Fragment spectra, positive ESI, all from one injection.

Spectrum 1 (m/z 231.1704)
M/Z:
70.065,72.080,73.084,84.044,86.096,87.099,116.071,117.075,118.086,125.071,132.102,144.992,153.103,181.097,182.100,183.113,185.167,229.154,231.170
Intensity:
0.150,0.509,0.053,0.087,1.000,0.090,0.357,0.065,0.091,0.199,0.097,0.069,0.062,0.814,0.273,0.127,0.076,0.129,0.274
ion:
C4H8N+,C4H10N+,-,C4H6NO+,C5H12N+,-,C5H10NO2+,-,C5H12NO2+,C6H9N2O+,C6H14NO2+ (loss of C5H9NO),-,C8H13N2O+ (loss of C3H10O2),-,-,C9H15N2O2+ (loss of C2H8O),-,-,C11H23N2O3+ (precursor)
Annotation: Ion C11H23N2O3+, likely [M+H]+ of C11H22N2O3; structure open. Class: Carboxylic acids and derivatives. It comes off at 62 s.
Ranked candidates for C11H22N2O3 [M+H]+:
Leucylvaline, CC(C)CC(N)C(=O)NC(C(=O)O)C(C)C 0.31
Valylleucine, CC(C)CC(NC(=O)C(N)C(C)C)C(=O)O 0.04
something else 0.65

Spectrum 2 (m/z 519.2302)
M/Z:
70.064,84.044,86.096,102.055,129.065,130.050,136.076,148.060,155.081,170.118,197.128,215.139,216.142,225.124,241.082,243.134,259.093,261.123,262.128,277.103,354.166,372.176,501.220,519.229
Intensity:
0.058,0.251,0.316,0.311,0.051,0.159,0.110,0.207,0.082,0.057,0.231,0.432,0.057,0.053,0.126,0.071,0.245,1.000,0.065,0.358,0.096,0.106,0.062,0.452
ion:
C4H8N+,C4H6NO+,C5H12N+,C4H8NO2+,C5H9N2O2+,C5H8NO3+,C8H10NO+,C5H10NO4+,C7H11N2O2+,C9H16NO2+,C10H17N2O2+,C10H19N2O3+,-,C11H17N2O3+,C10H13N2O5+,C11H19N2O4+,C10H15N2O6+,C14H17N2O3+,-,C10H17N2O7+,C16H24N3O6+,C16H26N3O7+,C21H33N4O10+ (loss of H2O),C21H35N4O11+ (precursor)
Annotation: Ion C21H35N4O11+, likely [M+H]+ of C21H34N4O11; structure open. Class: Polypeptides. It comes off at 64 s.
Ranked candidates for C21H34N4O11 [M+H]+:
CC(C)CC(NC(=O)C(N)CCC(=O)O)C(=O)NC(CCC(=O)O)C(=O)NC(CCC(=O)O)C(=O)O (in silico) 0.07
CCC(C)C(NC(=O)C(N)CCC(=O)O)C(=O)NC(CCC(=O)O)C(=O)NC(CCC(=O)O)C(=O)O (in silico) 0.05
something else 0.88

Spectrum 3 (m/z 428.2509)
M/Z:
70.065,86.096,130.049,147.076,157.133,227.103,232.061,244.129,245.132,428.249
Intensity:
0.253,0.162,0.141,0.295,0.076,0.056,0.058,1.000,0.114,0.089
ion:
C4H8N+,C5H12N+,C5H8NO3+,C5H11N2O3+,C8H17N2O+,C10H15N2O4+,-,C10H18N3O4+,-,C19H34N5O6+ (precursor)
Annotation: Ion C19H34N5O6+, likely [M+H]+ of C19H33N5O6; structure open. Class: Polypeptides. It comes off at 70 s.
Ranked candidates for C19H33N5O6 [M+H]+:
CCC(C)C(NC(=O)C(C)N)C(=O)N1CCCC1C(=O)NC(CCC(N)=O)C(=O)O (in silico) 0.10
CC(C)CC(NC(=O)C(C)N)C(=O)N1CCCC1C(=O)NC(CCC(N)=O)C(=O)O (in silico) 0.07
something else 0.83

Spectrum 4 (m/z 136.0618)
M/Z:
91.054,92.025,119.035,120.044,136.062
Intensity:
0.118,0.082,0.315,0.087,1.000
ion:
-,C4H2N3+ (loss of CH4N2),C5H3N4+ (loss of NH3),-,C5H6N5+ (precursor)
Annotation: Ion formula C5H6N5+; adduct and structure open. Class: Imidazopyrimidines. It comes off at 71 s.

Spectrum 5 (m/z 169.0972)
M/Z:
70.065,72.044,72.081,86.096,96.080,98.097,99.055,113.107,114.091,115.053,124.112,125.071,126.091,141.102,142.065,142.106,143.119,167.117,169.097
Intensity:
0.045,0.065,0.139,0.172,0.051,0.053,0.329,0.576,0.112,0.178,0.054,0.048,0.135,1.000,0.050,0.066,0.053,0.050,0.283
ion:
C4H8N+ (loss of C4H5NO2),C3H6NO+ (loss of C5H7NO),C4H10N+ (loss of C4H3NO2),C5H12N+ (loss of C3HNO2),C6H10N+ (loss of C2H3NO2),C6H12N+ (loss of C2HNO2),C4H7N2O+ (loss of C4H6O),C6H13N2+ (loss of C2O2),C6H12NO+ (loss of C2HNO),-,-,C6H9N2O+ (loss of C2H4O),C7H12NO+ (loss of HNCO),C7H13N2O+ (loss of CO),-,-,-,-,C8H13N2O2+ (precursor)
Annotation: Ion formula C8H13N2O2+; adduct and structure open. It comes off at 75 s.
Ranked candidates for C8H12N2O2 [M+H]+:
Cyclo-(dehydroAla-l-Val), C=C1NC(=O)C(C(C)C)NC1=O 0.35
3-(2-methylpropylidene)piperazine-2,5-dione, CC(C)C=C1NC(=O)CNC1=O 0.05
Cyclo(-Ala-Pro), CC1N=C(O)C2CCCN2C1=O 0.03
something else 0.57

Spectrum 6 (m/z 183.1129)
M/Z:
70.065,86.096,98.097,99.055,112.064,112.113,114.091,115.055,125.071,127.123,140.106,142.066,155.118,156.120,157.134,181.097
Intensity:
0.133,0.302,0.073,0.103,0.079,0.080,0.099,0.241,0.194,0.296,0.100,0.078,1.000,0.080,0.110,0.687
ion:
C4H8N+,C5H12N+ (loss of C4H3NO2),C6H12N+ (loss of C3H3NO2),C4H7N2O+ (loss of C5H8O),-,-,C6H12NO+ (loss of C3H3NO),-,C6H9N2O+ (loss of C3H6O),C7H15N2+ (loss of C2O2),-,-,C8H15N2O+ (loss of CO),-,-,-
Annotation: Ion C9H15N2O2+, likely [M+H]+ of C9H14N2O2; structure open. It comes off at 83 s.

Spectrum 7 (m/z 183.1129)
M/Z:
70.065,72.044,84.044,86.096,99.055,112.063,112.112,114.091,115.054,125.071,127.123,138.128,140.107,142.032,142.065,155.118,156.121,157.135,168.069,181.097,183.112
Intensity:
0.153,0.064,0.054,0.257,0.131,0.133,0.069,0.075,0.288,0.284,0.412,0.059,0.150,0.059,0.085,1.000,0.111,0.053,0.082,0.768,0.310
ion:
C4H8N+,C3H6NO+,C4H6NO+ (loss of C5H9NO),C5H12N+ (loss of C4H3NO2),C4H7N2O+ (loss of C5H8O),-,C7H14N+ (loss of C2HNO2),C6H12NO+ (loss of C3H3NO),-,C6H9N2O+ (loss of C3H6O),C7H15N2+ (loss of C2O2),-,C8H14NO+ (loss of HNCO),-,-,C8H15N2O+ (loss of CO),-,-,-,-,C9H15N2O2+ (precursor)
Annotation: Ion C9H15N2O2+, likely [M+H]+ of C9H14N2O2; structure open. It comes off at 151 s.

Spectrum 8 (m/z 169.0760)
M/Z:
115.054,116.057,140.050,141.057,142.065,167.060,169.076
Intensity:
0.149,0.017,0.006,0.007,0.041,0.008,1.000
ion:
C9H7+ (loss of C2H2N2),-,C10H6N+ (loss of CH3N),-,C10H8N+ (loss of HCN),-,C11H9N2+ (precursor)
Annotation: [M+H]+, C11H8N2, c1ccc2c(c1)[nH]c1cnccc12, Norharman [level 2] Ambiguous: Carboline (c1ccc2c(c1)[nH]c1ncccc12) fits too. Class: Indoles and derivatives. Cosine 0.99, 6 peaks. It comes off at 217 s.

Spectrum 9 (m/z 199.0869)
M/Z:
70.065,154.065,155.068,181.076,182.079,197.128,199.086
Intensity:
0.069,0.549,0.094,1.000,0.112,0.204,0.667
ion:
-,C11H8N+ (loss of CH3NO),-,C12H9N2+ (loss of H2O),-,-,C12H11N2O+ (precursor)
Annotation: Ion C12H11N2O+, likely [M+H]+ of C12H10N2O; structure open. It comes off at 221 s.
Ranked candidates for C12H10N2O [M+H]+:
OCc1nccc2c1[nH]c1ccccc12 0.17
9H-pyrido[3,4-b]indol-3-ylmethanol, OCc1cc2c(cn1)[nH]c1ccccc12 0.06
something else 0.77

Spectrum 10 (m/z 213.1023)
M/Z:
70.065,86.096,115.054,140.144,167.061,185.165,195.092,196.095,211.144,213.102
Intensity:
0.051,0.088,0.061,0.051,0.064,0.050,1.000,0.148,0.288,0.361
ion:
C4H8N+,-,C9H7+ (loss of C4H6N2O),-,-,-,C13H11N2+ (loss of H2O),-,-,C13H13N2O+ (precursor)
Annotation: Ion C13H13N2O+, likely [M+H]+ of C13H12N2O; structure open. It comes off at 260 s.
Ranked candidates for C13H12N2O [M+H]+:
Cordysinin C, CC(O)c1nccc2c1[nH]c1ccccc12 0.24
2-(9H-beta-Carbolin-1-yl)ethanol, OCCc1nccc2c1[nH]c1ccccc12 0.17
2-(1H-perimidin-2-yl)ethanol, OCCC1=Nc2cccc3cccc(c23)N1 0.06
1-(1H-perimidin-2-yl)ethanol, CC(O)C1=Nc2cccc3cccc(c23)N1 0.05
something else 0.48

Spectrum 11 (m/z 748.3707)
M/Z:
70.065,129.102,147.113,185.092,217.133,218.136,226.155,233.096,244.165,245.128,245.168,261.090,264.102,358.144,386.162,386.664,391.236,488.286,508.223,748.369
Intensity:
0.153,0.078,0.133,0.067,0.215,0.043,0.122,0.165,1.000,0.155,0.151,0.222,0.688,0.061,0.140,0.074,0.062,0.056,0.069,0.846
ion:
C4H8N+,C6H13N2O+,C6H15N2O2+,C8H13N2O3+,C13H17N2O+,-,C11H20N3O2+,-,C11H22N3O3+,C14H17N2O2+,-,-,-,-,-,-,-,-,C23H34N5O6S+,C35H54N7O9S+ (precursor)
Annotation: Ion C35H54N7O9S+, likely [M+H]+ of C35H53N7O9S; structure open. It comes off at 273 s.
Ranked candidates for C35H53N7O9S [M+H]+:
CSCCC(NC(=O)C(N)CCC(=O)O)C(=O)N1CCCC1C(=O)NC(Cc1ccccc1)C(=O)N1CCCC1C(=O)NC(CCCCN)C(=O)O 0.48
something else 0.52

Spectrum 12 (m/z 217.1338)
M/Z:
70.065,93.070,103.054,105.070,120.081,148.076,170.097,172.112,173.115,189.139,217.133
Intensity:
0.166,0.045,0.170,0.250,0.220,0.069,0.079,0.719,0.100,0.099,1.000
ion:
C4H8N+,C7H9+,C8H7+,C8H9+,C8H10N+ (loss of C5H7NO),C9H10NO+ (loss of C4H7N),C12H12N+ (loss of CH5NO),C12H14N+ (loss of CH3NO),-,C12H17N2+ (loss of CO),C13H17N2O+ (precursor)
Annotation: Ion formula C13H17N2O+; adduct and structure open. It comes off at 276 s.

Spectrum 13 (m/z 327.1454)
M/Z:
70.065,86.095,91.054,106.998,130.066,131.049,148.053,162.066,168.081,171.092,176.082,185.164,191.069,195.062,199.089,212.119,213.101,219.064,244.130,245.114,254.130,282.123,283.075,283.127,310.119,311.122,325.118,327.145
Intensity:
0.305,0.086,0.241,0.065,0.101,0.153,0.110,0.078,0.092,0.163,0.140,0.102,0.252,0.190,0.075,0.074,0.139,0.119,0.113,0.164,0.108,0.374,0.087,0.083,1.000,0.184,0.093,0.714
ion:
C4H8N+,C5H12N+,C7H7+,-,C9H8N+,C9H7O+,-,C8H8N3O+,C12H10N+,C11H11N2+,C9H10N3O+,-,C9H9N3O2+•,-,-,C13H14N3+,C13H13N2O+,C10H9N3O3+•,-,-,-,C16H16N3O2+ (loss of CH3NO),-,-,C17H16N3O3+ (loss of NH3),-,-,C17H19N4O3+ (precursor)
Annotation: Formula C17H18N4O3 ([M+H]+), rings plus double bonds: 11. No structure assigned. It comes off at 287 s.

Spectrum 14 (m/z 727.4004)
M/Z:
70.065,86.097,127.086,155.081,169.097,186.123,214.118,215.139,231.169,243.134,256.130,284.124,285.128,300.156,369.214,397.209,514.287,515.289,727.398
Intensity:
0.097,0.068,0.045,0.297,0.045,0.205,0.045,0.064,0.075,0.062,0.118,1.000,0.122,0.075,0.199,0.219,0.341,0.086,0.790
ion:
C4H8N+,C5H12N+,C6H11N2O+,C7H11N2O2+,C8H13N2O2+,C8H16N3O2+,C9H16N3O3+,C10H19N2O3+,C11H23N2O3+,-,-,-,-,C14H18N7O+,-,-,C23H40N5O8+,-,C32H55N8O11+ (precursor)
Annotation: Ion C32H55N8O11+, likely [M+H]+ of C32H54N8O11; structure open. Class: Carboxylic acids and derivatives. It comes off at 287 s.
Ranked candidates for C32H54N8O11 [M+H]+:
CCC(C)C(NC(=O)C(CCC(=O)O)NC(=O)CNC(=O)C1CCCN1C(=O)C(NC(=O)C(N)CC(N)=O)C(C)C)C(=O)NC(C(=O)O)C(C)C (in silico) 0.08
CC(C)CC(NC(=O)C(CCC(=O)O)NC(=O)CNC(=O)C1CCCN1C(=O)C(NC(=O)C(N)CC(N)=O)C(C)C)C(=O)NC(C(=O)O)C(C)C (in silico) 0.03
something else 0.89

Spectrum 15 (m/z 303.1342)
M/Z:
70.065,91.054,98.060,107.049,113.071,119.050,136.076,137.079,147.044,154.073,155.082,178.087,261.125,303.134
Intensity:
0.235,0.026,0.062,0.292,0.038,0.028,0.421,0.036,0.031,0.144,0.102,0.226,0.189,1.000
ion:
C4H8N+,C7H7+,C5H8NO+,C7H7O+,C5H9N2O+,C8H7O+,C8H10NO+,-,C9H7O2+,C7H10N2O2+•,C7H11N2O2+,C10H12NO2+,-,C16H19N2O4+ (precursor)
Annotation: Ion C16H19N2O4+, likely [M+H]+ of C16H18N2O4; structure open. Class: Carboxylic acids and derivatives. It comes off at 290 s.
Ranked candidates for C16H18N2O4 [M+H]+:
CC(=O)Oc1ccc(CC2NC(=O)C3CCCN3C2=O)cc1 (in silico) 0.22
something else 0.78

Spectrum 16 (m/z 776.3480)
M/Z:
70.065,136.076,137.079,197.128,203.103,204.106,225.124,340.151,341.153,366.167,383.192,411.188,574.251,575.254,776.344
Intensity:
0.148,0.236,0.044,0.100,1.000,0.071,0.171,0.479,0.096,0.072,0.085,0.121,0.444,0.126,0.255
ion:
C4H8N+,C8H10NO+,-,C10H17N2O2+,-,-,C11H17N2O3+,-,-,C18H20N7O2+,C17H27N4O6+,-,-,-,C35H50N7O13+ (precursor)
Annotation: Ion C35H50N7O13+, likely [M+H]+ of C35H49N7O13; structure open. Class: Polypeptides. It comes off at 294 s.
Ranked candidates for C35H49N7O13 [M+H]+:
CC(C)CC(NC(=O)C1CCC(=O)N1)C(=O)NC(CC(=O)O)C(=O)NC(C)C(=O)NC(Cc1ccc(O)cc1)C(=O)N1CCCC1C(=O)NC(CO)C(=O)O (in silico) 0.15
something else 0.85

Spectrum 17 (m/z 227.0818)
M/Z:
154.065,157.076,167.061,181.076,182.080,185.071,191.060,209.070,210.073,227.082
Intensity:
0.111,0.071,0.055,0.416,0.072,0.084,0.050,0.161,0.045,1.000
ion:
C11H8N+ (loss of C2H3NO2),C10H9N2+ (loss of C3H2O2),C11H7N2+ (loss of C2H4O2),C12H9N2+ (loss of CH2O2),-,C11H9N2O+ (loss of C2H2O),C13H7N2+ (loss of 2 H2O),C13H9N2O+ (loss of H2O),-,C13H11N2O2+ (precursor)
Annotation: Ion C13H11N2O2+, likely [M+H]+ of C13H10N2O2; structure open. It comes off at 378 s.
Ranked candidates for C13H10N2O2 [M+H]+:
Sphecoline G, CC(=O)c1nc(O)cc2c1[nH]c1ccccc12 0.46
4-methyl-1,10-dihydro-1,10-phenanthroline-2,9-dione, Cc1cc(=O)[nH]c2c1ccc1ccc(=O)[nH]c12 0.07
C=C(O)c1c[nH]c2c(=O)[nH]c3ccccc3c12 0.03
CC(=O)c1cc(=O)[nH]c2[nH]c3ccccc3c12 (in silico) 0.03
something else 0.41

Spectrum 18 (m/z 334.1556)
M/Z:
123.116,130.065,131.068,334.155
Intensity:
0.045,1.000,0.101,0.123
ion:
-,C9H8N+,-,C20H20N3O2+ (precursor)
Annotation: Ion C20H20N3O2+, likely [M+H]+ of C20H19N3O2; structure open. It comes off at 385 s.

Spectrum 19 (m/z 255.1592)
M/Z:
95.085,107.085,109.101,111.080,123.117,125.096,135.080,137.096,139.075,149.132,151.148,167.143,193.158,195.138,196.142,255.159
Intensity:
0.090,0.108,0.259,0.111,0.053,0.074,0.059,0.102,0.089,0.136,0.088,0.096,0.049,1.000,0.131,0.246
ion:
C7H11+,C8H11+,C8H13+,C7H11O+,C9H15+,C8H13O+,C9H11O+,C9H13O+,C8H11O2+,C11H17+,C11H19+,C11H19O+ (loss of C3H4O3),C13H21O+ (loss of CH2O3),C12H19O2+ (loss of C2H4O2),-,C14H23O4+ (precursor)
Annotation: Ion formula C14H23O4+; adduct and structure open. It comes off at 501 s.

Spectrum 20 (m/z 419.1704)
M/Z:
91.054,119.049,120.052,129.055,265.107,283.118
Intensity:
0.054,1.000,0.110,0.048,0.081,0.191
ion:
C7H7+,C8H7O+,-,C6H9O3+,C14H17O5+,C14H19O6+
Annotation: Ion C22H27O8+, likely [M+H]+ of C22H26O8; structure open. Class: Benzene and substituted derivatives. It comes off at 511 s.

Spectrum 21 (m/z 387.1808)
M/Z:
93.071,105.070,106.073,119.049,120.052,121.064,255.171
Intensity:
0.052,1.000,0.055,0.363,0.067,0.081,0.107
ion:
C7H9+,C8H9+,-,C8H7O+,-,C8H9O+,-
Annotation: Ion C22H27O6+, likely [M+H]+ of C22H26O6; structure open. It comes off at 519 s.
Ranked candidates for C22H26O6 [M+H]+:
Cc1ccc(C2OC3COC(c4ccc(C)cc4)OC3C(C(O)CO)O2)cc1 0.51
Cc1ccc(C2OCC(C3OC(c4ccc(C)cc4)OC3C(O)CO)O2)cc1 0.05
Cc1ccc(C2OCC(C(O)C(O)C3COC(c4ccc(C)cc4)O3)O2)cc1 0.04
something else 0.40

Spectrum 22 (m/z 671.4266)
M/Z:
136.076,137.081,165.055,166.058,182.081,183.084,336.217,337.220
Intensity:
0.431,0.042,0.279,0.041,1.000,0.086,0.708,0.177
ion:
C8H10NO+,-,C9H9O3+,-,C9H12NO3+,-,C19H30NO4+,-
Annotation: Ion formula C38H59N2O8+; adduct and structure open. Class: Carboxylic acids and derivatives. It comes off at 583 s.

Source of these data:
Mass spectrometer: impact
Run type: blank
Project: Burkholderia trimethoprim LB
Tags: Burkholderia, Trimethoprim
